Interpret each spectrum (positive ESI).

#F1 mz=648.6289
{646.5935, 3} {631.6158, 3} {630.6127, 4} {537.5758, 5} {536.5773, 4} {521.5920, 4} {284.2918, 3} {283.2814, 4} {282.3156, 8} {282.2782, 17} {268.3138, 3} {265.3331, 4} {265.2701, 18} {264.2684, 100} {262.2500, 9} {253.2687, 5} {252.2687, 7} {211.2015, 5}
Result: Cer 18:1;O2/24:1, C42H81NO3, [M+H]+; ceramide by its class-specific fragments. Retention time: 766 s.
Annotated peaks: m/z 282.3156 C19H40N+ | m/z 282.2782 C18H36NO+ | m/z 264.2684 C18H34N+ | m/z 252.2687 C17H34N+

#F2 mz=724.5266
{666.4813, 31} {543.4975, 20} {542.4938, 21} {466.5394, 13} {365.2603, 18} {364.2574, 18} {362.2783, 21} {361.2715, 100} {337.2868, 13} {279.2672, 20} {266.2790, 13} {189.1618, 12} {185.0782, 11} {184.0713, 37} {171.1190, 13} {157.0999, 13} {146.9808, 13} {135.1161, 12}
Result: The ion is C41H75NO7P+. Estimated probability 0.98. Retention time: 734 s.
Annotated peaks: m/z 666.4813 C38H69NO6P+ (loss of C3H6O) | m/z 542.4938 C36H64NO2+ (loss of C5H11O5P) | m/z 361.2715 C23H37O3+ | m/z 279.2672 C19H35O+ | m/z 135.1161 C10H15+

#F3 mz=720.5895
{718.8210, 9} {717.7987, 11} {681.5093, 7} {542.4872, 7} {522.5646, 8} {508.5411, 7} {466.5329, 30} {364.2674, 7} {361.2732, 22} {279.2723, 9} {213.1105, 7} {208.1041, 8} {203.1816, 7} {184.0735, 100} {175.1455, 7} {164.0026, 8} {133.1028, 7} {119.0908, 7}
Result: [M+H]+ of PC O-32:0, C40H82NO7P (rule-based lipid annotation). Only the total of carbons and double bonds is known. Retention time: 725 s.
Annotated peaks: m/z 466.5329 C32H68N+ | m/z 361.2732 C23H37O3+ | m/z 213.1105 C11H17O4+

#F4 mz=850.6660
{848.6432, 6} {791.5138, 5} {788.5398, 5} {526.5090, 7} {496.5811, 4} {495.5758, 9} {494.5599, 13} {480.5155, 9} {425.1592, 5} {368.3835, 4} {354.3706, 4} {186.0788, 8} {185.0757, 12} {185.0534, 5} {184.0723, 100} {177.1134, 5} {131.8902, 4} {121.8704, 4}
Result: [M+H]+ of PC O-42:5, C50H92NO7P (rule-based lipid annotation). Only the total of carbons and double bonds is known. Retention time: 571 s.
Annotated peaks: m/z 480.5155 C32H66NO+ | m/z 354.3706 C23H48NO+

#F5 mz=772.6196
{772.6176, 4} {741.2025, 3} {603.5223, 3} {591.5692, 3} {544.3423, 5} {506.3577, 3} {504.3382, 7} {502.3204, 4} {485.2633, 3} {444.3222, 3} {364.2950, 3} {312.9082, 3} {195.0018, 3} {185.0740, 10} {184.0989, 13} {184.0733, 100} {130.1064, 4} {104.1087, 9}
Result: ether phosphatidylcholine; PC O-36:2; C44H86NO7P; [M+H]+. Retention time: 388 s.

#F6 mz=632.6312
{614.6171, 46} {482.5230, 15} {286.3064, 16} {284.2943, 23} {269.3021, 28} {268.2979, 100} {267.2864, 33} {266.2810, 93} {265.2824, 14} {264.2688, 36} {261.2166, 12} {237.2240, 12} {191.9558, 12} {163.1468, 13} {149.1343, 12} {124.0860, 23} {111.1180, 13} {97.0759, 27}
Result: Level 3: Cer 18:1;O2/24:0 | C42H83NO3 | [M+H-H2O]+. Double-bond positions are not determined. Retention time: 763 s.
Annotated peaks: m/z 284.2943 C18H38NO+ | m/z 268.2979 C18H38N+ | m/z 264.2688 C18H34N+

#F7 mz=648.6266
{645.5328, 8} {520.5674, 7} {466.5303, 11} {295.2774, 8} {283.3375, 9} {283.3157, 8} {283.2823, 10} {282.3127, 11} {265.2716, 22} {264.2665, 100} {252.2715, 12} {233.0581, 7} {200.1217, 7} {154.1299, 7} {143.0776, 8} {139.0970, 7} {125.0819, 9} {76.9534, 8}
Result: Lipid: Cer 18:1;O2/24:1 (C42H81NO3, [M+H]+). Retention time: 723 s.
Annotated peaks: m/z 283.3375 C20H43+ | m/z 264.2665 C18H34N+

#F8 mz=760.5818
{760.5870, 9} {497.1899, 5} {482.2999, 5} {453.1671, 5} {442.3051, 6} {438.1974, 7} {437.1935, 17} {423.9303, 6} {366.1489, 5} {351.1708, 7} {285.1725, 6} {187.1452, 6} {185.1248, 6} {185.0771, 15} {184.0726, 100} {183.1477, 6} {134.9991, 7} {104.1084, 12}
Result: Lipid: PC 34:1 (C42H82NO8P, [M+H]+). Only the total of carbons and double bonds is known. Retention time: 349 s.
Annotated peaks: m/z 760.5870 C42H83NO8P+ precursor | m/z 351.1708 C19H28O4P+

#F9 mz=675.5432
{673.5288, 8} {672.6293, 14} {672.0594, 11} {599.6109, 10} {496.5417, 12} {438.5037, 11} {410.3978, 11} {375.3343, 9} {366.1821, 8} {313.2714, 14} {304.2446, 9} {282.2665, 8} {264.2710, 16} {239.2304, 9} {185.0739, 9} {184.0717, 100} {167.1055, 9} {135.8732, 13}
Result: Fragments are those of a sphingomyelin. Mass fits SM 32:1;O2, C37H75N2O6P, as [M+H]+. Retention time: 632 s.
Annotated peaks: m/z 496.5417 C33H70NO+ (loss of C4H6NO5P) | m/z 438.5037 C30H64N+ | m/z 410.3978 C26H52NO2+ | m/z 313.2714 C19H37O3+ | m/z 167.1055 C10H15O2+

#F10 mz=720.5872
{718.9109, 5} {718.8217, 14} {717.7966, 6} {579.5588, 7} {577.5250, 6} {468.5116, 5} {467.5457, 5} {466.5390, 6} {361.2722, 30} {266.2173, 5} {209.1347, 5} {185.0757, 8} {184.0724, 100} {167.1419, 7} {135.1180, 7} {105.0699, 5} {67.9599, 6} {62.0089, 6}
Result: Level 3: PC O-32:0 | C40H82NO7P | [M+H]+. Retention time: 676 s.
Annotated peaks: m/z 468.5116 C31H66NO+ | m/z 361.2722 C23H37O3+ | m/z 167.1419 C11H19O+ | m/z 105.0699 C8H9+

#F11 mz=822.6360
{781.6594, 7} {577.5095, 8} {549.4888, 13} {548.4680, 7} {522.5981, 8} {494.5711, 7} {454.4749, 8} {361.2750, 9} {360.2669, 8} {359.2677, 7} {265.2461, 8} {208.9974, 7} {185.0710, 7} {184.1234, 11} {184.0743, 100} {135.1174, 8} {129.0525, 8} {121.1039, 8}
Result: Lipid: PC O-40:5 (C48H88NO7P, [M+H]+). Retention time: 631 s.
Annotated peaks: m/z 549.4888 C35H65O4+ | m/z 548.4680 C34H62NO4+ | m/z 522.5981 C36H76N+ | m/z 361.2750 C23H37O3+ | m/z 184.1234 C14H16+• | m/z 135.1174 C10H15+

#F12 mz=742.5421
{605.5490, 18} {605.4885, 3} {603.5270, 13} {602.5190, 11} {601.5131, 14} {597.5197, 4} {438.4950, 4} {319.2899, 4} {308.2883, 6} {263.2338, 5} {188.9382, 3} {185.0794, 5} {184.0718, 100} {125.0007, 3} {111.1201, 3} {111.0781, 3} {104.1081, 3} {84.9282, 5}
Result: The ion is C41H77NO8P+. Estimated probability 1.00. Retention time: 632 s.
Annotated peaks: m/z 605.5490 C39H73O4+ (loss of C2H4NO4P) | m/z 185.0794 C9H13O4+

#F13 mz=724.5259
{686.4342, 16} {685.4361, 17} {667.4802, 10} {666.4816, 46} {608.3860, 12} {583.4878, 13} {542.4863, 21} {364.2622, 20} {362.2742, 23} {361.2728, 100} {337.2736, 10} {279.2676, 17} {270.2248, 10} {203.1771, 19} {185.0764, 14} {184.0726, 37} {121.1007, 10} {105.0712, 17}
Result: The ion is C41H75NO7P+. Estimated probability 0.99. Retention time: 668 s.
Annotated peaks: m/z 666.4816 C38H69NO6P+ (loss of C3H6O) | m/z 608.3860 C34H57O7P+• | m/z 361.2728 C23H37O3+ | m/z 337.2736 C21H37O3+ | m/z 279.2676 C19H35O+ | m/z 121.1007 C9H13+

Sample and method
Source given for the study: Pseudomonas aeruginosa group
Mass spectrometer: maXis
Material: sputum (uncultured)
Health: cystic fibrosis
Dataset: WinCF pH Experiments
